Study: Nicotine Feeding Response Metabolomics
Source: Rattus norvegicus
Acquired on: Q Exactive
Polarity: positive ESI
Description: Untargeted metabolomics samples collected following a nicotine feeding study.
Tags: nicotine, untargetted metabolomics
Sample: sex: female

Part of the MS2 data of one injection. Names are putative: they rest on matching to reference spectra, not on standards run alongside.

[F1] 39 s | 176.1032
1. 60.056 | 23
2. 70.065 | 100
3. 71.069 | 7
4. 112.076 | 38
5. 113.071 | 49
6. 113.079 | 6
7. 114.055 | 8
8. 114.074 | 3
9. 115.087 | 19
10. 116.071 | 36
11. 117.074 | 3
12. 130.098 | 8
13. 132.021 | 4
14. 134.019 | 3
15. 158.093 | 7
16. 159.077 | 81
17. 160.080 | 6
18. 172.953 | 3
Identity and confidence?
[M+H]+, C6H13N3O3, N=C(O)NCCCC(N)C(=O)O, Citrulline [level 2]. Belongs to Organic acids and derivatives > Carboxylic acids and derivatives.
Annotated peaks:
159.077 C6H11N2O3+ loss of NH3
130.098 C5H12N3O+ loss of CH2O2
116.071 C5H10NO2+ from *CCCC(N)C(=O)O
115.087 C5H11N2O+ loss of CH3NO2
114.055 C5H8NO2+ loss of CH6N2O
113.071 C5H9N2O+ loss of CH5NO2
70.065 C4H8N+

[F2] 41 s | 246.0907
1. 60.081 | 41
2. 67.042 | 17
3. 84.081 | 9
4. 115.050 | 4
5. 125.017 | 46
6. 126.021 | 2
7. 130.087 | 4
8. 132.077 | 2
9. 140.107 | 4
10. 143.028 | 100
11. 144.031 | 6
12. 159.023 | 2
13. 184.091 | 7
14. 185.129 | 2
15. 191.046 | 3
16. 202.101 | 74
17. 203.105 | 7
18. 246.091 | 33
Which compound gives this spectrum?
C9H16N3O3S+; most likely C9H16N3O3S as [M]+. No structure assigned. (p = 0.71).
Annotated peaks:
246.091 precursor
202.101 C8H16N3OS+ loss of CO2
184.091 C8H14N3S+ loss of CH2O3
143.028 C5H7N2OS+
140.107 C8H14NO+
130.087 C6H12NO2+
125.017 C5H5N2S+
115.050 C4H7N2O2+
84.081 C5H10N+
60.081 C3H10N+

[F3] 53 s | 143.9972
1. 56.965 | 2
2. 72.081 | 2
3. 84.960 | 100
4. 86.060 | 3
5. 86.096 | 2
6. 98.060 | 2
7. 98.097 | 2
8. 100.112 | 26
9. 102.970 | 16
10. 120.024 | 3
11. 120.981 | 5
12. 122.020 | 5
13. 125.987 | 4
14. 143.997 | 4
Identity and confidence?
Not annotated.

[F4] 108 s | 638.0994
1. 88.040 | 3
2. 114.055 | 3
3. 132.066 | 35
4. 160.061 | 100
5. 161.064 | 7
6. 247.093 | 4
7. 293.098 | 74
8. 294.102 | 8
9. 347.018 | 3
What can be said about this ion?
No confident match or formula.

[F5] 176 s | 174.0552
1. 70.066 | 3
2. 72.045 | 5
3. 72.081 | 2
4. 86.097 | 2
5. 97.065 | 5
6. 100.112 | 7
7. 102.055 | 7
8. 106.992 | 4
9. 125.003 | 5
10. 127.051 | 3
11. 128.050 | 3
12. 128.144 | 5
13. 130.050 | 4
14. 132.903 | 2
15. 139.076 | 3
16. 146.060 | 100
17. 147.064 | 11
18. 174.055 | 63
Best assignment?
C10H8NO2+; most likely C10H7NO2 as [M+H]+. No structure assigned. (p = 0.96).
Annotated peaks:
174.055 precursor
146.060 C9H8NO+ loss of CO
Structure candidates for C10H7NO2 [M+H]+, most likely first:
2-quinolinecarboxylic acid, O=C(O)c1ccc2ccccc2n1 (42%)
something else (58%)

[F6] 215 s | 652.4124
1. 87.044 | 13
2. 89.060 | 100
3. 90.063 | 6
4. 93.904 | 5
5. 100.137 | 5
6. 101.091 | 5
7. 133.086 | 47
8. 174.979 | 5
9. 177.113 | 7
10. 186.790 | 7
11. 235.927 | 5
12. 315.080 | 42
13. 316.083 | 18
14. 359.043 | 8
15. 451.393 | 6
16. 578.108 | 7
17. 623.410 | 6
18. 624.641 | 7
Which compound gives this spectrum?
Composition C28H62NO15+; not identified further. Likely class: Organooxygen compounds. (p = 0.99).
Annotated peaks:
177.113 C8H17O4+
133.086 C6H13O3+
89.060 C4H9O2+
87.044 C4H7O2+

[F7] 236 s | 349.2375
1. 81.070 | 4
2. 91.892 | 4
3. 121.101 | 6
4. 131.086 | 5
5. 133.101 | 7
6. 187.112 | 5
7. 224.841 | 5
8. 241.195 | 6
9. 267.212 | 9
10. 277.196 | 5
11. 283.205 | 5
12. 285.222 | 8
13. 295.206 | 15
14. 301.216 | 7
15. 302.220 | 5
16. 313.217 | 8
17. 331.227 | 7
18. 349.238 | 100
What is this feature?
Composition C21H33O4+; not identified further. (p = 1.00).
Annotated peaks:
349.238 precursor
331.227 C21H31O3+ loss of H2O
313.217 C21H29O2+ loss of 2 H2O
301.216 C20H29O2+ loss of CH4O2
295.206 C21H27O+ loss of 3 H2O
285.222 C20H29O+ loss of CH2O2 + H2O
283.205 C20H27O+ loss of CH6O3
277.196 C21H25+ loss of H8O4
267.212 C20H27+ loss of CH6O4
241.195 C18H25+
187.112 C13H15O+
133.101 C10H13+
131.086 C10H11+
121.101 C9H13+
81.070 C6H9+

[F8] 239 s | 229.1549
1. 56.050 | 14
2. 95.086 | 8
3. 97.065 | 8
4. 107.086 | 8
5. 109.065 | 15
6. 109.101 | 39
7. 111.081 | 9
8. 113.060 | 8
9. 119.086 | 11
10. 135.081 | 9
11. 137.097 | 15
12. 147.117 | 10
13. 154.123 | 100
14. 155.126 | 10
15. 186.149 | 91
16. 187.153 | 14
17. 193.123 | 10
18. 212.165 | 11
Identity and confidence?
Composition C11H21N2O3+; not identified further. (p = 0.91).
Annotated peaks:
186.149 C10H20NO2+ loss of HNCO
154.123 C9H16NO+ loss of C2H5NO2
137.097 C9H13O+ loss of C2H8N2O2
135.081 C9H11O+ loss of C2H10N2O2
119.086 C9H11+
113.060 C6H9O2+
111.081 C7H11O+
109.101 C8H13+
109.065 C7H9O+
107.086 C8H11+
97.065 C6H9O+
95.086 C7H11+
56.050 C3H6N+
Structure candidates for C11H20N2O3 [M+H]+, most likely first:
Desthiobiotin methyl ester, COC(=O)CCCCCC1NC(=O)NC1C (30%)
something else (70%)

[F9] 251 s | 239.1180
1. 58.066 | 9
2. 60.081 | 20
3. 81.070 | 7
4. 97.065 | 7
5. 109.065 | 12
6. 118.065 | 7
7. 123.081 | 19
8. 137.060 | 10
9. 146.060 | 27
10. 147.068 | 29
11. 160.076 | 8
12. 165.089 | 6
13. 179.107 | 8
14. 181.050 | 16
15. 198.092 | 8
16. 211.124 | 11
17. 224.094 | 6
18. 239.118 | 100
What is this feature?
Tentative composition C15H15N2O+. (p = 0.63).
Annotated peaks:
239.118 precursor
224.094 C14H12N2O+•
211.124 C14H15N2+ loss of CO
198.092 C13H12NO+ loss of C2H3N
160.076 C10H10NO+ loss of C5H5N
147.068 C9H9NO+•
146.060 C9H8NO+ loss of C6H7N
123.081 C8H11O+
118.065 C8H8N+
109.065 C7H9O+
97.065 C6H9O+
81.070 C6H9+
58.066 C3H8N+

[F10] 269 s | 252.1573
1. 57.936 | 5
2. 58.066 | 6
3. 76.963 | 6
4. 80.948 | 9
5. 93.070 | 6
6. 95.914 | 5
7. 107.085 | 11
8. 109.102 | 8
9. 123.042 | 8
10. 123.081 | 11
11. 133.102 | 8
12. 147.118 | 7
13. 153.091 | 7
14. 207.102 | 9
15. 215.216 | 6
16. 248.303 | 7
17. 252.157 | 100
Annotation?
C12H23NNaO3+; most likely C12H23NO3 as [M+Na]+. No structure assigned. Likely class: Fatty Acyls. This ion alone may not settle the call. (p = 0.92).
Annotated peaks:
252.157 precursor
153.091 C9H13O2+ loss of C3H10NNaO
147.118 C11H15+
133.102 C10H13+
123.081 C8H11O+
123.042 C5H8NaO2+
109.102 C8H13+
107.085 C8H11+
93.070 C7H9+
58.066 C3H8N+

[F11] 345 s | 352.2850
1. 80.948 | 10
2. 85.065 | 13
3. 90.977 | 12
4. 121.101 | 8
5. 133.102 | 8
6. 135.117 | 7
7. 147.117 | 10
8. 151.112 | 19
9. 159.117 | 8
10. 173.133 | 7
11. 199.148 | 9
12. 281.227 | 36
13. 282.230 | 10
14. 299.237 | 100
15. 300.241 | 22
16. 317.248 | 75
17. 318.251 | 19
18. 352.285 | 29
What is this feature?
C21H38NO3+; most likely C21H34O3 as [M+NH4]+. No structure assigned. Likely class: Steroids and steroid derivatives. (p = 0.92).
Annotated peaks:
352.285 precursor
317.248 C21H33O2+ loss of H2O + NH3
299.237 C21H31O+ loss of 2 H2O + NH3
281.227 C21H29+ loss of H9NO3
173.133 C13H17+
159.117 C12H15+
151.112 C10H15O+
147.117 C11H15+
135.117 C10H15+
133.102 C10H13+
121.101 C9H13+
85.065 C5H9O+
Structure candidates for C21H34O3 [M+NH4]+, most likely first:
5alpha-pregnan-3alpha,11beta-diol-20-one, CC(=O)C1CCC2C3CCC4CC(O)CCC4(C)C3C(O)CC12C (14%)
CC(=O)C1CCC2C3CC(O)C4CC(O)CCC4(C)C3CCC12C (10%)
3alpha,12alpha-Dihydroxy-5beta-pregnan-20-one, CC(=O)C1CCC2C3CCC4CC(O)CCC4(C)C3CC(O)C12C (4%)
CC(=O)C1(O)CCC2C3CCC4CC(O)CCC4(C)C3CCC21C (4%)
something else (68%)

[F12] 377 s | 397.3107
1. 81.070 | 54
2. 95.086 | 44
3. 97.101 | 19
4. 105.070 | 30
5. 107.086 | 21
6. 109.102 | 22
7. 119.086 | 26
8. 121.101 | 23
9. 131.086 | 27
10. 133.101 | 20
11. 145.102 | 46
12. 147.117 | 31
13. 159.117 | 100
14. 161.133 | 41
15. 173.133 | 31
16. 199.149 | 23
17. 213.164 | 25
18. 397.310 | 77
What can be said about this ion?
Composition C27H41O2+; not identified further. Likely class: Steroids and steroid derivatives. (p = 1.00).
Annotated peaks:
397.310 precursor
213.164 C16H21+
199.149 C15H19+
173.133 C13H17+
161.133 C12H17+
159.117 C12H15+
147.117 C11H15+
145.102 C11H13+
133.101 C10H13+
131.086 C10H11+
121.101 C9H13+
119.086 C9H11+
109.102 C8H13+
107.086 C8H11+
105.070 C8H9+
97.101 C7H13+
95.086 C7H11+
81.070 C6H9+
